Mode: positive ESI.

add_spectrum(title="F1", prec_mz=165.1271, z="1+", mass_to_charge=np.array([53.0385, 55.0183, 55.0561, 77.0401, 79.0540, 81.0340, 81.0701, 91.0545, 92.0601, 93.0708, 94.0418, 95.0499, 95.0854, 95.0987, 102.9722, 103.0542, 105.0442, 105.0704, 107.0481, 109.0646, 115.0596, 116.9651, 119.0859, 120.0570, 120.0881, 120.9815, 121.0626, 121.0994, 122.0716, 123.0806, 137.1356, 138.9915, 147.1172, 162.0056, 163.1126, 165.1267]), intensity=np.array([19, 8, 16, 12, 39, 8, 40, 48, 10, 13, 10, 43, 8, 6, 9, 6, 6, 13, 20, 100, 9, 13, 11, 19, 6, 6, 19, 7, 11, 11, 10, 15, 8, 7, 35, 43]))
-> Ion C11H17O+, likely [M+H]+ of C11H16O; structure open. Estimated probability 0.90. It comes off at 8.7 min.
Peak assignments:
- 165.1267 C11H17O+ precursor
- 147.1172 C11H15+
- 123.0806 C8H11O+
- 119.0859 C9H11+
- 109.0646 C7H9O+
- 105.0704 C8H9+
- 103.0542 C8H7+
- 95.0854 C7H11+
- 95.0499 C6H7O+
- 93.0708 C7H9+
- 91.0545 C7H7+
- 81.0701 C6H9+
- 81.0340 C5H5O+
- 79.0540 C6H7+
- 55.0183 C3H3O+
- 53.0385 C4H5+
Possible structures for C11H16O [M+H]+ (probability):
- Jasmone, CCC=CCC1=C(C)CCC1=O, p=43%
- 4-pentylidenecyclohex-2-en-1-one, CCCCC=C1C=CC(=O)CC1, p=9%
- 4-(3-methylbutylidene)cyclohex-2-en-1-one, CC(C)CC=C1C=CC(=O)CC1, p=5%
- 5-pentylcyclohexa-2,4-dien-1-one, CCCCCC1=CC=CC(=O)C1, p=3%
- other, p=40%

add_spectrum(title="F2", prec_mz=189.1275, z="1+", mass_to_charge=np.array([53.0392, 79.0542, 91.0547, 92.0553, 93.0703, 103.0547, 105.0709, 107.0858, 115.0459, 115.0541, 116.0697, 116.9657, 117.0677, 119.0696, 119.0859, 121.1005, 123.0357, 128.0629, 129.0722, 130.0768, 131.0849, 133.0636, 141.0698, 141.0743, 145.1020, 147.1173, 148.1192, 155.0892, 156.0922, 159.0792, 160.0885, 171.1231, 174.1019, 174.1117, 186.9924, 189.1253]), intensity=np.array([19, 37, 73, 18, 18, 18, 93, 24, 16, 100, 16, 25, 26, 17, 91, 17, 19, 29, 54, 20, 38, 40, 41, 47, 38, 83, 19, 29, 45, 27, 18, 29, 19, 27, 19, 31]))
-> Ion formula C13H17O+; adduct and structure open. Estimated probability 0.97. It comes off at 7.7 min.
Peak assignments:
- 189.1253 C13H17O+ precursor
- 160.0885 C11H12O+•
- 147.1173 C11H15+
- 145.1020 C11H13+
- 141.0698 C11H9+
- 131.0849 C10H11+
- 128.0629 C10H8+•
- 121.1005 C9H13+
- 119.0859 C9H11+
- 115.0541 C9H7+
- 107.0858 C8H11+
- 105.0709 C8H9+
- 103.0547 C8H7+
- 93.0703 C7H9+
- 91.0547 C7H7+
- 79.0542 C6H7+
- 53.0392 C4H5+

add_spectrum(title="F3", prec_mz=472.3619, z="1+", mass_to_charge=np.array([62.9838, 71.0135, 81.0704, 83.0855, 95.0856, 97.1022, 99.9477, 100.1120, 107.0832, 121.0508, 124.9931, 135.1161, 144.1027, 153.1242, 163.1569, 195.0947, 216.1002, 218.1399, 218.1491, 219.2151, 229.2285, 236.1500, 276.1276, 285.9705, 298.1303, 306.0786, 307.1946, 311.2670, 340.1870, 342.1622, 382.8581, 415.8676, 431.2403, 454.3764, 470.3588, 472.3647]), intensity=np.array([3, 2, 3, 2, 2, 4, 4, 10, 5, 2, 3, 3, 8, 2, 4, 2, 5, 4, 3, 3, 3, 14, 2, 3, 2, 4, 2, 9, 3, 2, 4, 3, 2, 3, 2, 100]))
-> LDGTS 16:1, C26H49NO6, [M+H]+; lyso-DGTS or lyso-DGTA betaine lipid by its class-specific fragments. It comes off at 9.0 min.
Peak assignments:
- 236.1500 C10H22NO5+
- 218.1399 C10H20NO4+
- 144.1027 C7H14NO2+
- 135.1161 C10H15+
- 100.1120 C6H14N+
- 97.1022 C7H13+
- 95.0856 C7H11+
- 83.0855 C6H11+
- 81.0704 C6H9+
- 71.0135 C3H3O2+

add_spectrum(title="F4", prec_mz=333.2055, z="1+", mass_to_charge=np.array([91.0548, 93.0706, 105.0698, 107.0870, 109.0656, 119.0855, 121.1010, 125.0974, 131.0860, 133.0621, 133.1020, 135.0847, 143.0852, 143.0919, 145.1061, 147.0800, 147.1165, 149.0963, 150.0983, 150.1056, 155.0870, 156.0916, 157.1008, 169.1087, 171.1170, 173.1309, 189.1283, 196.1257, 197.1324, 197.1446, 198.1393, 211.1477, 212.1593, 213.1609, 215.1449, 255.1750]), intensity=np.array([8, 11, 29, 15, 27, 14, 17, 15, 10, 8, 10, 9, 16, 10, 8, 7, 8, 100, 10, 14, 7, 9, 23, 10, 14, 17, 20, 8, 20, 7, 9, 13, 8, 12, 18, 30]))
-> Ion formula C20H29O4+; adduct and structure open. Estimated probability 1.00. It comes off at 8.8 min.
Peak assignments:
- 255.1750 C18H23O+
- 211.1477 C16H19+
- 197.1324 C15H17+
- 189.1283 C13H17O+
- 171.1170 C13H15+
- 157.1008 C12H13+
- 149.0963 C10H13O+
- 147.1165 C11H15+
- 147.0800 C10H11O+
- 143.0852 C11H11+
- 133.1020 C10H13+
- 131.0860 C10H11+
- 121.1010 C9H13+
- 119.0855 C9H11+
- 109.0656 C7H9O+
- 105.0698 C8H9+
- 93.0706 C7H9+
- 91.0548 C7H7+

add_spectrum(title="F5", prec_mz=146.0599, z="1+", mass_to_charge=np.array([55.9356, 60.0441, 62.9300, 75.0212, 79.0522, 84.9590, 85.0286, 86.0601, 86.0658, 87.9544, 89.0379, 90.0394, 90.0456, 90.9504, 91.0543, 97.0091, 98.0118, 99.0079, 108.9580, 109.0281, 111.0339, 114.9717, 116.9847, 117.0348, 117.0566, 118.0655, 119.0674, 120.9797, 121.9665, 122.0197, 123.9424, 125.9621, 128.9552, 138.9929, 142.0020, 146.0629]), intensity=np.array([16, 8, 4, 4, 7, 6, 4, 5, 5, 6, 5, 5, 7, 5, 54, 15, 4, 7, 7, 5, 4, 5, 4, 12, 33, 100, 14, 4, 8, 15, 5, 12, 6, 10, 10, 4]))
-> Ion formula C9H8NO+; adduct and structure open. Estimated probability 1.00. It comes off at 6.5 min.
Peak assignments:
- 118.0655 C8H8N+
- 117.0566 C8H7N+•
- 91.0543 C7H7+
- 89.0379 C7H5+

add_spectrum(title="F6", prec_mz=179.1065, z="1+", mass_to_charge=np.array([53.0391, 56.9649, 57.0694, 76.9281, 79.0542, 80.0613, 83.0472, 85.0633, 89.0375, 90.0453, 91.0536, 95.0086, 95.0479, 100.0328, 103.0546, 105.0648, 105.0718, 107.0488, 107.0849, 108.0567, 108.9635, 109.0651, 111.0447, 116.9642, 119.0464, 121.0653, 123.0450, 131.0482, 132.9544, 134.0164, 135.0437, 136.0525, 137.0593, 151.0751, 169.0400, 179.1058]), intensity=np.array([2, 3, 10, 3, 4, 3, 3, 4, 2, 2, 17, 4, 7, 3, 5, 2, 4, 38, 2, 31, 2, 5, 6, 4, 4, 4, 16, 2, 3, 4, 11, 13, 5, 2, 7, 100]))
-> Ion C11H15O2+, likely [M+H]+ of C11H14O2; structure open. Estimated probability 0.95. It comes off at 7.1 min.
Peak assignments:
- 179.1058 C11H15O2+ precursor
- 151.0751 C9H11O2+
- 137.0593 C8H9O2+
- 136.0525 C8H8O2+•
- 135.0437 C8H7O2+
- 131.0482 C9H7O+
- 123.0450 C7H7O2+
- 121.0653 C8H9O+
- 111.0447 C6H7O2+
- 109.0651 C7H9O+
- 108.0567 C7H8O+•
- 107.0849 C8H11+
- 107.0488 C7H7O+
- 103.0546 C8H7+
- 91.0536 C7H7+
- 79.0542 C6H7+
- 57.0694 C4H9+
- 53.0391 C4H5+

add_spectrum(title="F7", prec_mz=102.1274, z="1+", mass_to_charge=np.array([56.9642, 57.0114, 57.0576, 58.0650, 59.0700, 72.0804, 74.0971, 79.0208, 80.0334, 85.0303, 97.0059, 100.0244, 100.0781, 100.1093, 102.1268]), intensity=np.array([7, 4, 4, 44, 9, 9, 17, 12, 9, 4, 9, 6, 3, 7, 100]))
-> Ion C6H16N+, likely [M+H]+ of C6H15N; structure open. Estimated probability 0.95. It comes off at 8.5 min.
Peak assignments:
- 102.1268 C6H16N+ precursor
- 74.0971 C4H12N+
- 72.0804 C4H10N+
- 58.0650 C3H8N+
Possible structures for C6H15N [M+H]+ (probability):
- hexylamine, CCCCCCN, p=30%
- Triethylamine, CCN(CC)CC, p=29%
- butan-2-yl-methanidyl-methylazanium, [CH2-][NH+](C)C(C)CC, p=6%
- other, p=35%

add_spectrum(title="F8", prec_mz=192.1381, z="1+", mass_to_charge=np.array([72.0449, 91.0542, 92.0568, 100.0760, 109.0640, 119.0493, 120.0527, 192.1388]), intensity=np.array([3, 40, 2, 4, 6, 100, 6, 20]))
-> Ion formula C12H18NO+; adduct and structure open. Estimated probability 1.00. It comes off at 8.0 min.
Peak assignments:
- 192.1388 C12H18NO+ precursor
- 119.0493 C8H7O+
- 109.0640 C7H9O+
- 100.0760 C5H10NO+
- 91.0542 C7H7+

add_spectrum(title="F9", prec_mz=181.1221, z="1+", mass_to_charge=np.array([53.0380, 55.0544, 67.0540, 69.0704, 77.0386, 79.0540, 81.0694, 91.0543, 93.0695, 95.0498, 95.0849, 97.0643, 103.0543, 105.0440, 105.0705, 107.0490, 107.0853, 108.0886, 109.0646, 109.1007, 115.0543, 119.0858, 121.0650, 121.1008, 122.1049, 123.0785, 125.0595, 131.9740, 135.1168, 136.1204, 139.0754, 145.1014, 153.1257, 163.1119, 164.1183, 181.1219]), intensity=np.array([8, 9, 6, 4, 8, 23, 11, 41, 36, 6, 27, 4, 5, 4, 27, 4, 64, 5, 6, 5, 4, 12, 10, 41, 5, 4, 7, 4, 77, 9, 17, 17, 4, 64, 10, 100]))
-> Dihydroactinidiolide, C11H16O2, [M+H]+, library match (level 2). SMILES CC1(C)CCCC2(C)OC(=O)C=C12. It comes off at 8.0 min.
Peak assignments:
- 181.1219 C11H17O2+ precursor
- 163.1119 C11H15O+
- 145.1014 C11H13+
- 139.0754 C8H11O2+
- 135.1168 C10H15+
- 125.0595 C7H9O2+
- 121.1008 C9H13+
- 121.0650 C8H9O+
- 119.0858 C9H11+
- 109.1007 C8H13+
- 109.0646 C7H9O+
- 107.0853 C8H11+
- 107.0490 C7H7O+
- 105.0705 C8H9+
- 103.0543 C8H7+
- 97.0643 C6H9O+
- 95.0849 C7H11+
- 95.0498 C6H7O+
- 93.0695 C7H9+
- 91.0543 C7H7+
- 81.0694 C6H9+
- 79.0540 C6H7+
- 77.0386 C6H5+
- 69.0704 C5H9+
- 67.0540 C5H7+
- 55.0544 C4H7+
- 53.0380 C4H5+

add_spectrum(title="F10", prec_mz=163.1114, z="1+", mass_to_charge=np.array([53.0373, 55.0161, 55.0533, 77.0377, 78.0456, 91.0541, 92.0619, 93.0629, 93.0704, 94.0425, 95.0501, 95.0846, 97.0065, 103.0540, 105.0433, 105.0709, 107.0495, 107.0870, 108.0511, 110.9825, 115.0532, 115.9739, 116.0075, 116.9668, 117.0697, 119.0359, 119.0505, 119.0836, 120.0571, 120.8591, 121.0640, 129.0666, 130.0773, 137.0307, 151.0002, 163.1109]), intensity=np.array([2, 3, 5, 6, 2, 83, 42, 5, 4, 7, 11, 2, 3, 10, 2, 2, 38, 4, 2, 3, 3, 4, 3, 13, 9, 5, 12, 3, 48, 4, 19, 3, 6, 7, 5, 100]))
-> Ion C11H15O+, likely [M+H]+ of C11H14O; structure open. Likely class: Tropones. Estimated probability 0.96. It comes off at 8.3 min.
Peak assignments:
- 163.1109 C11H15O+ precursor
- 121.0640 C8H9O+
- 120.0571 C8H8O+•
- 117.0697 C9H9+
- 107.0495 C7H7O+
- 103.0540 C8H7+
- 95.0501 C6H7O+
- 93.0704 C7H9+
- 92.0619 C7H8+•
- 91.0541 C7H7+
- 77.0377 C6H5+
- 55.0533 C4H7+
Possible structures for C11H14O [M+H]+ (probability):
- 4-butylcyclohepta-2,4,6-trien-1-one, CCCCc1cccc(=O)cc1, p=13%
- 3-butylcyclohepta-2,4,6-trien-1-one, CCCCc1ccccc(=O)c1, p=4%
- other, p=83%

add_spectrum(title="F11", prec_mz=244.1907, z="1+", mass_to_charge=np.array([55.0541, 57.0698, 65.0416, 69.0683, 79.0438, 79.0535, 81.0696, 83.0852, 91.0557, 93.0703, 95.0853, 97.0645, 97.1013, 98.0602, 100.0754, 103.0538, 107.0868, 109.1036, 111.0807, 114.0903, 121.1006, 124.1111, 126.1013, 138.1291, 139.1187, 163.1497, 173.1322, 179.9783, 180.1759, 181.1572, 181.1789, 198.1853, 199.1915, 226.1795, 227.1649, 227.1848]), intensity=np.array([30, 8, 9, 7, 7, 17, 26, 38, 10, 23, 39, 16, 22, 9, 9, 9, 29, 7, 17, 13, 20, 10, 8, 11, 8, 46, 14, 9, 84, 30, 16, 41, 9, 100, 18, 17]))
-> Ion C13H26NO3+, likely [M+H]+ of C13H25NO3; structure open. Estimated probability 0.94. It comes off at 7.8 min.
Peak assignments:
- 227.1649 C13H23O3+
- 226.1795 C13H24NO2+
- 198.1853 C12H24NO+
- 180.1759 C12H22N+
- 173.1322 C13H17+
- 121.1006 C9H13+
- 111.0807 C7H11O+
- 103.0538 C8H7+
- 100.0754 C5H10NO+
- 98.0602 C5H8NO+
- 97.1013 C7H13+
- 97.0645 C6H9O+
- 95.0853 C7H11+
- 93.0703 C7H9+
- 83.0852 C6H11+
- 81.0696 C6H9+
- 79.0535 C6H7+
- 57.0698 C4H9+
- 55.0541 C4H7+
Possible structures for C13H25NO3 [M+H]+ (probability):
- 13-amino-13-oxotridecanoic acid, NC(=O)CCCCCCCCCCCC(=O)O (in silico), p=21%
- other, p=79%

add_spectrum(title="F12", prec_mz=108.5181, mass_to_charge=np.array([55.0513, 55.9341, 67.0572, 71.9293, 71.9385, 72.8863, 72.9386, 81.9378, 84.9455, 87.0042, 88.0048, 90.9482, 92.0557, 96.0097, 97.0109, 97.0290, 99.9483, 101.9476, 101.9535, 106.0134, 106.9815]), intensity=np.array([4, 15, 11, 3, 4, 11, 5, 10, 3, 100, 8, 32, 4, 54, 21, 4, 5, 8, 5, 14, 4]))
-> Unknown. It comes off at 8.2 min.

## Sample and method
Organism or sample type: Dictyotales
Mass spectrometer: UHPLC-ESI-MS qTof
Study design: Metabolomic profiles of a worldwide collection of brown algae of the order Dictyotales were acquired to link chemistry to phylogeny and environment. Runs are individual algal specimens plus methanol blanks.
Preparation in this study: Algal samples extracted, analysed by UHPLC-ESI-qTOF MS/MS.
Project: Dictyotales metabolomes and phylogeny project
Tags: Dictyotales, Biogeography, Chemotaxonomy, Phylogeny
MassIVE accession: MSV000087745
